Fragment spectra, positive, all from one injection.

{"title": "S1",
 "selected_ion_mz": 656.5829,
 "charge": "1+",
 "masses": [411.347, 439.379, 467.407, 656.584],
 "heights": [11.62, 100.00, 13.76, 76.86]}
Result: Level 3: TG 36:0 | C39H74O6 | [M+NH4]+. Eluted at 8.7 min.

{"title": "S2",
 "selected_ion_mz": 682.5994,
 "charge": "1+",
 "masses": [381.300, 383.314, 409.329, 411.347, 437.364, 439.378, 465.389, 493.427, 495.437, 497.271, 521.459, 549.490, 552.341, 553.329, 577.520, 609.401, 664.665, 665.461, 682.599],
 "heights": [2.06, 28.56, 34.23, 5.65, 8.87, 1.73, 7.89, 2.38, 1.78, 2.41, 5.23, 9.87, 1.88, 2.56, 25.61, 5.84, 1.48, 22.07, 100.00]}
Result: The ion is C41H80NO6+. Class: Glycerolipids. Estimated probability 1.00. Eluted at 8.8 min.

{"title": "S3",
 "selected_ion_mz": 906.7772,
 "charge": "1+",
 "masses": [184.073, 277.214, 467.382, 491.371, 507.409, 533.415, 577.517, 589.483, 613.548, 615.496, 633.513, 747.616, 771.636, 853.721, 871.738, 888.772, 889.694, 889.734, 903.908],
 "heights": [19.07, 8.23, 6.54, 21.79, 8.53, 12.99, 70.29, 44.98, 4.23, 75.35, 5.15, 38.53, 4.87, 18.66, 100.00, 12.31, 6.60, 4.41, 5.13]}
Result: Tentative composition C55H104NO8+. Eluted at 8.8 min.

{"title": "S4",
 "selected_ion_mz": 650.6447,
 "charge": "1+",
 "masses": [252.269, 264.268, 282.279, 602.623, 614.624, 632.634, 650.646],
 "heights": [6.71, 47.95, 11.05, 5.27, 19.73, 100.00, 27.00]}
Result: [M+H]+ of Cer 18:1;O2/24:0, C42H83NO3 (rule-based lipid annotation). Double-bond positions are not determined. Eluted at 8.9 min.

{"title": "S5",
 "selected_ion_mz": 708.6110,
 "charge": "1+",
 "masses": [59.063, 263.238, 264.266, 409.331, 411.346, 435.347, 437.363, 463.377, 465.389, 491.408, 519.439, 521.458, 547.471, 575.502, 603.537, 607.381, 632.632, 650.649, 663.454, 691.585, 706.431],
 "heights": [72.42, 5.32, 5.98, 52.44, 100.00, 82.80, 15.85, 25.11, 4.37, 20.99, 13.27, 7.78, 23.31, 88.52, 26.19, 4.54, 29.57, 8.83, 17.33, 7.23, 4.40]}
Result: The ion is C43H82NO6+. Class: Glycerolipids. Estimated probability 1.00. Eluted at 8.9 min.

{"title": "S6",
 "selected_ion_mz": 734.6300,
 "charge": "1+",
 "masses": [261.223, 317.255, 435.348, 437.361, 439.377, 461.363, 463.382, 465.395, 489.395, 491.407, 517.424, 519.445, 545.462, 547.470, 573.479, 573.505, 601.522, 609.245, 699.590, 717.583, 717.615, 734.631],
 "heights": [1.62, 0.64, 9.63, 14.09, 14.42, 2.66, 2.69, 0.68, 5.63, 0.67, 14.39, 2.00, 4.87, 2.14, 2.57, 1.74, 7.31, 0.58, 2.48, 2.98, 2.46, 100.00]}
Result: The ion is C45H84NO6+. Class: Glycerolipids. Estimated probability 1.00. Eluted at 9.0 min.

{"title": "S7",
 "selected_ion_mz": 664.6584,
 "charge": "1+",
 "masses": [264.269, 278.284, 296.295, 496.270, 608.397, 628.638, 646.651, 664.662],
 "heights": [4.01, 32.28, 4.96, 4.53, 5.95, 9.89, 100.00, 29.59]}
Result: C43H86NO3+; most likely C43H85NO3 as [M+H]+. No structure assigned. Class: Sphingolipids. Estimated probability 0.99. Eluted at 9.0 min.

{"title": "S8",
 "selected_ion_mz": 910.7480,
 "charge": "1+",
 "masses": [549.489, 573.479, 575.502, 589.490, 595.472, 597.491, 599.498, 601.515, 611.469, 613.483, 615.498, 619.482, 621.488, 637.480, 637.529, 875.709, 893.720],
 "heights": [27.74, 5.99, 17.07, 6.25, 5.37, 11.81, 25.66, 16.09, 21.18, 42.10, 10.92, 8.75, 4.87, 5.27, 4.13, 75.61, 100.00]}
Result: The ion is C55H101NNaO7+. This ion alone may not settle the call. Estimated probability 0.97. Eluted at 9.0 min.

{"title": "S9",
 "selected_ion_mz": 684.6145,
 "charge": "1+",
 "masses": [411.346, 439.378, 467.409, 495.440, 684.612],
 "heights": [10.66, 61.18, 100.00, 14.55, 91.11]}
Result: Fragments: 495.440 C31H59O4+, 467.409 C29H55O4+, 439.378 C27H51O4+, 411.346 C25H47O4+. [M+NH4]+ of TG 38:0, C41H78O6 (rule-based lipid annotation). Eluted at 9.1 min.

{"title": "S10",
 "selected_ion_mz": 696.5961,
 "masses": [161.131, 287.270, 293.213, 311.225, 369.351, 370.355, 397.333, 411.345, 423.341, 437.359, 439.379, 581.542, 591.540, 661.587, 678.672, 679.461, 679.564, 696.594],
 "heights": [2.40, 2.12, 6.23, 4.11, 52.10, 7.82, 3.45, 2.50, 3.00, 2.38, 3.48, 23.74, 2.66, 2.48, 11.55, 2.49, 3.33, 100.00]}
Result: Not annotated. Eluted at 9.1 min.

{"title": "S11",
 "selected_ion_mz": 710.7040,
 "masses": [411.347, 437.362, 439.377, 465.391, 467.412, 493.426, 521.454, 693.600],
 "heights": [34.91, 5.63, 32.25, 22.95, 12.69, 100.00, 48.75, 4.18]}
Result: Unassigned. Eluted at 9.1 min.

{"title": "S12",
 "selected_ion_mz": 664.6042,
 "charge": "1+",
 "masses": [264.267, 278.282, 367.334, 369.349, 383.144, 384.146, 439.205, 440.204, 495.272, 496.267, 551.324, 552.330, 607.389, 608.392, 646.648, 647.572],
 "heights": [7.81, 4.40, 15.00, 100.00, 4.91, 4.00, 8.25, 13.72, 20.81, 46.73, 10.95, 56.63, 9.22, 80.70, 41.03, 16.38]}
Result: Main product ions: 647.572 C45H75O2+, 369.349 C27H45+, 367.334 C27H43+, 264.267 C18H34N+. CE 18:3, C45H74O2, [M+NH4]+; cholesteryl ester by its class-specific fragments. Eluted at 9.2 min.

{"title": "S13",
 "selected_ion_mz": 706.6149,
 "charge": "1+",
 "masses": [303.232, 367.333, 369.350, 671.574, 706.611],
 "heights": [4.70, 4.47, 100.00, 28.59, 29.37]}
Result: Assigned ions: 671.574 C47H75O2+, 369.350 C27H45+, 303.232 C20H31O2+. Lipid CE 20:4;O (C47H76O3, [M+NH4]+); chains and positions are not fixed. Estimated probability 0.99. Eluted at 9.2 min.

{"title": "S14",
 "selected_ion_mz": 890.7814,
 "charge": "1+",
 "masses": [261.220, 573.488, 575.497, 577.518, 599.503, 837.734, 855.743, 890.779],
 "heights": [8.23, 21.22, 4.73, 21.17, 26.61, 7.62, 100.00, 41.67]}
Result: Assigned ions: 855.743 C55H99O6+, 573.488 C37H65O4+. C55H104NO7+; most likely C55H100O7 as [M+NH4]+. No structure assigned. Estimated probability 0.99. Eluted at 9.3 min.

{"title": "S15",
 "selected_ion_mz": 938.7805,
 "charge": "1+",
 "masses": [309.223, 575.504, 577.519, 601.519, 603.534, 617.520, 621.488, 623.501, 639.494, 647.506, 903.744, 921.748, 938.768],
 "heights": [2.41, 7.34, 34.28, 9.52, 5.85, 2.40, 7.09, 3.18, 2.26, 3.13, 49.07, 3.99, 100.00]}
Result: The ion is C57H105NNaO7+. This ion alone may not settle the call. Estimated probability 0.91. Eluted at 9.3 min.

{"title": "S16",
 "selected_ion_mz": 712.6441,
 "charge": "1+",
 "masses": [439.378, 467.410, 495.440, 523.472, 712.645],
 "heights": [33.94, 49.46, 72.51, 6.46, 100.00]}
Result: triacylglycerol; TG 40:0; C43H82O6; [M+NH4]+. Eluted at 9.4 min.

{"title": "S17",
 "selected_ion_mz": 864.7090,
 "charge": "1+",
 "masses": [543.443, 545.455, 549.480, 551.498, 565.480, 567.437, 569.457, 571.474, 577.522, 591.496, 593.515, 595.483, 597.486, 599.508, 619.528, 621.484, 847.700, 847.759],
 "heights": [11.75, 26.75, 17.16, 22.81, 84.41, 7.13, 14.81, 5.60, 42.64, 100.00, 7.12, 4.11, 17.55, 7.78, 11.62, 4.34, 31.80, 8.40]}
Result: The ion is C55H94NO6+. Class: Glycerolipids. Estimated probability 0.99. Eluted at 9.5 min.

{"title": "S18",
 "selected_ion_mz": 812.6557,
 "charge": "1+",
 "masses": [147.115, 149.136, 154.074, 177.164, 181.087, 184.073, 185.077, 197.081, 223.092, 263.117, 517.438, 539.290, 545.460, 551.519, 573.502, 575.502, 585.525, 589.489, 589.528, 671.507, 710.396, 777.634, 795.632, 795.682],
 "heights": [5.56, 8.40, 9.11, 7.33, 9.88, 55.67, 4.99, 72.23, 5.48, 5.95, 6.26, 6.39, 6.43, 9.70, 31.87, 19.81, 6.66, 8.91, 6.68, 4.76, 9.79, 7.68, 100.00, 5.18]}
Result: Level 4: C47H91NO7P+. Eluted at 9.5 min.

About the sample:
Run details: method: positive mode QTOF; run type: pooled QC
Study: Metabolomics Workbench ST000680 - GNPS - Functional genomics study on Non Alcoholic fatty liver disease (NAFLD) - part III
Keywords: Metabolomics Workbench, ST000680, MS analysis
